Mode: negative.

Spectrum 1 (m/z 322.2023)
130.0874 = 1.000 C6H12NO2- loss of C12H16O2
322.2022 = 0.312 precursor
128.1083 = 0.072 C7H14NO- loss of C11H14O3
Assignment: Likely formula C18H29NO4 ([M-H]-, ion C18H28NO4-). Class: Carboxylic acids and derivatives. Collision energy 27.5.
Candidates for C18H29NO4 [M-H]-, with the chance of each: JA-L-Ile, CCC=CCC1C(=O)CCC1CC(=O)NC(C(=O)O)C(C)CC (0.30); CCC=CCC1C(=O)CCC1CC(=O)NC(CC(C)C)C(=O)O (0.13); something else (0.57)

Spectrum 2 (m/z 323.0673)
279.0774 = 1.000 C16H11N2O3- loss of CO2
251.0462 = 0.776
144.0456 = 0.299 C9H6NO- loss of C8H5NO4
264.0540 = 0.267 C15H8N2O3-•
168.0456 = 0.208 C11H6NO- loss of C6H5NO4
145.0404 = 0.157 C8H5N2O- loss of C9H6O4
160.0403 = 0.156 C9H6NO2- loss of C8H5NO3
223.0514 = 0.125 C13H7N2O2- loss of C4H4O3
195.0562 = 0.112 C12H7N2O- loss of C5H4O4
251.0830 = 0.109 C15H11N2O2- loss of C2O3
Assignment: Likely formula C17H12N2O5 ([M-H]-, ion C17H11N2O5-). Collision energy 27.5.

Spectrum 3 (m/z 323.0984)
59.0138 = 1.000 C2H3O2-
323.0978 = 0.648 precursor
71.0139 = 0.643 C3H3O2-
89.0245 = 0.535 C3H5O3-
101.0244 = 0.404 C4H5O3-
161.0455 = 0.361 C6H9O5- loss of C6H10O5
75.0088 = 0.320 C2H3O3-
113.0246 = 0.261 C5H5O3-
119.0351 = 0.260 C4H7O4-
85.0295 = 0.168 C4H5O2-
Assignment: The ion is C12H19O10-. Collision energy 27.5.

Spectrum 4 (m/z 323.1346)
59.0138 = 1.000 C2H3O2-
323.1348 = 0.900 precursor
89.0245 = 0.579 C3H5O3-
71.0138 = 0.543 C3H3O2-
101.0245 = 0.350 C4H5O3-
119.0352 = 0.272 C4H7O4-
113.0245 = 0.218 C5H5O3-
85.0294 = 0.095 C4H5O2-
70.0462 = 0.045
95.0141 = 0.044 C5H3O2-
Assignment: Likely formula C13H24O9 ([M-H]-, ion C13H23O9-). Collision energy 27.5.

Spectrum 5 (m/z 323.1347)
59.0138 = 1.000 C2H3O2-
323.1345 = 0.917 precursor
89.0245 = 0.573 C3H5O3-
71.0139 = 0.485 C3H3O2-
101.0244 = 0.315 C4H5O3-
119.0350 = 0.230 C4H7O4-
113.0245 = 0.201 C5H5O3-
85.0294 = 0.115 C4H5O2-
Assignment: The ion is C13H23O9-. Collision energy 27.5.

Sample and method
Species named by the depositors: Perilla frutescens
Instrument: Q Exactive
Study: Reference metabolome of Perilla frutescens, several tissues, redundant spectra removed
